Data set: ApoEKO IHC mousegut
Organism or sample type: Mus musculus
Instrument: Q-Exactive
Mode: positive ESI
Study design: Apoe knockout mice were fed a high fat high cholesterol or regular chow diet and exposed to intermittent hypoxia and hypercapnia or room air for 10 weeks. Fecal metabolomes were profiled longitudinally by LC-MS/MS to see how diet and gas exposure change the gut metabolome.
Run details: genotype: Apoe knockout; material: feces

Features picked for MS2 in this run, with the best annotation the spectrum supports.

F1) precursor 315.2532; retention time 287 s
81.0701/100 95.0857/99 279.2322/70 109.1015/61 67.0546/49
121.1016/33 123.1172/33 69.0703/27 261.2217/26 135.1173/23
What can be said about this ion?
The ion is C18H35O4+. Likely class: Fatty Acyls. Confidence 1.00.
Peak formulas, by exact mass: 67.0546: C5H7+ | 69.0703: C5H9+ | 81.0701: C6H9+ | 95.0857: C7H11+ | 109.1015: C8H13+ | 121.1016: C9H13+ (C9H22O4 lost) | 123.1172: C9H15+ (C9H20O4 lost) | 135.1173: C10H15+ (C8H20O4 lost) | 261.2217: C18H29O+ (3 H2O lost) | 279.2322: C18H31O2+ (2 H2O lost)

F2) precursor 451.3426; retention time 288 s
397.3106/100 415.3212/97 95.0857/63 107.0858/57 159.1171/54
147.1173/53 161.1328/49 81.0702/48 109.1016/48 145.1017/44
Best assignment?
[M+H]+ of C27H46O5. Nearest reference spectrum trihydroxycholestanoic acid, CC(CCCC(C)C1CCC2C3C(O)CC4CC(O)CCC4(C)C3CC(O)C12C)C(=O)O; the fit is partial, so an isomer is as likely. Belongs to Lipids and lipid-like molecules / Steroids and steroid derivatives.
Peak formulas, by exact mass: 81.0702: C6H9+ | 95.0857: C7H11+ | 107.0858: C8H11+ | 109.1016: C8H13+ | 145.1017: C11H13+ | 147.1173: C11H15+ | 159.1171: C12H15+ | 161.1328: C12H17+ | 397.3106: C27H41O2+ (3 H2O lost) | 415.3212: C27H43O3+ (2 H2O lost)

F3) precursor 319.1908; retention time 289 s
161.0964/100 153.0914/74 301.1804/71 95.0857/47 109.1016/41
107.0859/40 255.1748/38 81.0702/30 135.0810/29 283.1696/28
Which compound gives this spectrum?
The ion is C19H27O4+. Confidence 1.00.
Peak formulas, by exact mass: 81.0702: C6H9+ | 95.0857: C7H11+ | 107.0859: C8H11+ | 109.1016: C8H13+ | 135.0810: C9H11O+ (C10H16O3 lost) | 153.0914: C9H13O2+ (C10H14O2 lost) | 161.0964: C11H13O+ (C8H14O3 lost) | 255.1748: C18H23O+ (CH2O2 + H2O lost) | 283.1696: C19H23O2+ (2 H2O lost) | 301.1804: C19H25O3+ (H2O lost)

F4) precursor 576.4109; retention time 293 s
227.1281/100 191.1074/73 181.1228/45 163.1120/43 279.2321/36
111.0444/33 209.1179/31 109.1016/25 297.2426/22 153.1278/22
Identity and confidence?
Likely formula C30H54O9 ([M+NH4]+, ion C30H58NO9+). Confidence 0.97.
Peak formulas, by exact mass: 109.1016: C8H13+ | 111.0444: C6H7O2+ | 153.1278: C10H17O+ | 163.1120: C11H15O+ | 181.1228: C11H17O2+ | 191.1074: C12H15O2+ | 209.1179: C12H17O3+ | 227.1281: C12H19O4+ | 279.2321: C18H31O2+ | 297.2426: C18H33O3+

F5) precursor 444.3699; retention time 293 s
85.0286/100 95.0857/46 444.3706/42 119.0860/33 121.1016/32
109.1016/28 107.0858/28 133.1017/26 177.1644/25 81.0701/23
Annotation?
[M+H]+ of CAR 18:0;O, C25H49NO5 (rule-based lipid annotation).
Peak formulas, by exact mass: 81.0701: C6H9+ | 85.0286: C4H5O2+ | 95.0857: C7H11+ | 107.0858: C8H11+ | 109.1016: C8H13+ | 119.0860: C9H11+ | 121.1016: C9H13+ | 133.1017: C10H13+ | 177.1644: C13H21+ | 444.3706: precursor

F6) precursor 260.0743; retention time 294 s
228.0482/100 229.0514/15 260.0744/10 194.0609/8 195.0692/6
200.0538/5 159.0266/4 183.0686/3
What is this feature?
Likely formula C14H13NO2S ([M+H]+, ion C14H14NO2S+). Confidence 0.93.
Peak formulas, by exact mass: 159.0266: C10H7S+ (C4H7NO2 lost) | 194.0609: C13H8NO+ (CH6OS lost) | 200.0538: C12H10NS+ (C2H4O2 lost) | 228.0482: C13H10NOS+ (CH4O lost) | 260.0744: precursor

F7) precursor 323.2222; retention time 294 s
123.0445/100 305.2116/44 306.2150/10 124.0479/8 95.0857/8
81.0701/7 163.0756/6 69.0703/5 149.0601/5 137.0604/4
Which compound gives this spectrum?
The ion is C19H31O4+. Confidence 1.00.
Peak formulas, by exact mass: 69.0703: C5H9+ | 81.0701: C6H9+ | 95.0857: C7H11+ | 123.0445: C7H7O2+ | 137.0604: C8H9O2+ (C11H22O2 lost) | 149.0601: C9H9O2+ (C10H22O2 lost) | 163.0756: C10H11O2+ (C9H20O2 lost) | 305.2116: C19H29O3+ (H2O lost)

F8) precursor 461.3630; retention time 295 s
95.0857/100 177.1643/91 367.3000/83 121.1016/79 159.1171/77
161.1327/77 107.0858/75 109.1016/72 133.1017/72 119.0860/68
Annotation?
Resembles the [M+H-H2O]+ spectrum of Panaxatriol (CC1(C)CCCC(C)(C2CCC3(C)C2C(O)CC2C4(C)CCC(O)C(C)(C)C4C(O)CC23C)O1, m/z 459.3833); the precursor differs by +O -CH2. Ion formula C29H49O4+. Treat the relationship as a lead only.
Peak formulas, by exact mass: 95.0857: C7H11+ | 107.0858: C8H11+ | 109.1016: C8H13+ | 119.0860: C9H11+ | 121.1016: C9H13+ | 133.1017: C10H13+ | 159.1171: C12H15+ | 161.1327: C12H17+ | 177.1643: C13H21+

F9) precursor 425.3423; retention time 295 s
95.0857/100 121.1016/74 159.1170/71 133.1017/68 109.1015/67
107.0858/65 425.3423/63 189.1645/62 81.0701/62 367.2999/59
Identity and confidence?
The ion is C29H45O2+. Confidence 1.00.
Peak formulas, by exact mass: 81.0701: C6H9+ | 95.0857: C7H11+ | 107.0858: C8H11+ | 109.1015: C8H13+ | 121.1016: C9H13+ | 133.1017: C10H13+ | 159.1170: C12H15+ | 189.1645: C14H21+ | 367.2999: C26H39O+ (C3H6O lost) | 425.3423: precursor

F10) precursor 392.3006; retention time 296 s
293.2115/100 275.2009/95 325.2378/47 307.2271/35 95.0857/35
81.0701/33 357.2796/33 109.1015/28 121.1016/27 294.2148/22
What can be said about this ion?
Likely formula C20H38O6 ([M+NH4]+, ion C20H42NO6+). Confidence 0.98.
Peak formulas, by exact mass: 81.0701: C6H9+ | 95.0857: C7H11+ | 109.1015: C8H13+ | 121.1016: C9H13+ | 275.2009: C18H27O2+ (C2H15NO4 lost) | 293.2115: C18H29O3+ (C2H13NO3 lost) | 307.2271: C19H31O3+ (CH11NO3 lost) | 325.2378: C19H33O4+ (CH9NO2 lost)
Structure candidates for C20H38O6 [M+NH4]+, most likely first: Dimethyl (+/-)-phloionate, COC(=O)CCCCCCCC(O)C(O)CCCCCCCC(=O)OC 0.20 | something else 0.80

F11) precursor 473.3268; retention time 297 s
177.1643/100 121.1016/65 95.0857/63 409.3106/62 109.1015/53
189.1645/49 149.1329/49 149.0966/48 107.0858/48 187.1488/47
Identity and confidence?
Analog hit: Platanic acid | CC(=O)C1CCC2(C(=O)O)CCC3(C)C(CCC4C5(C)CCC(O)C(C)(C)C5CCC43C)C12 | [M+H]+ | delta +13.9793 | +O -H2. That gives C29H44O5 ([M+H]+). The formula is firmer than the structure.
Peak formulas, by exact mass: 95.0857: C7H11+ | 107.0858: C8H11+ | 109.1015: C8H13+ | 121.1016: C9H13+ | 149.0966: C10H13O+ | 149.1329: C11H17+ | 177.1643: C13H21+ | 187.1488: C14H19+ | 189.1645: C14H21+ | 409.3106: C28H41O2+ (CH2O2 + H2O lost)

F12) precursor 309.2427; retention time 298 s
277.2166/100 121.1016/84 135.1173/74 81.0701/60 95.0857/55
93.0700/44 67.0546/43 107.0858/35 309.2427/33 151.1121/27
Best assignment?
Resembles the [M+H-H2O]+ spectrum of FA 18:1;O methyl ester (m/z 295.2632); the precursor differs by +O -H2. Ion formula C19H33O3+. Probably CH2 oxidized to a carbonyl; the site is not known. The scaffold is a hypothesis.
Peak formulas, by exact mass: 67.0546: C5H7+ | 81.0701: C6H9+ | 93.0700: C7H9+ | 95.0857: C7H11+ | 107.0858: C8H11+ | 121.1016: C9H13+ (C10H20O3 lost) | 135.1173: C10H15+ (C9H18O3 lost) | 151.1121: C10H15O+ (C9H18O2 lost) | 277.2166: C18H29O2+ (CH4O lost) | 309.2427: precursor
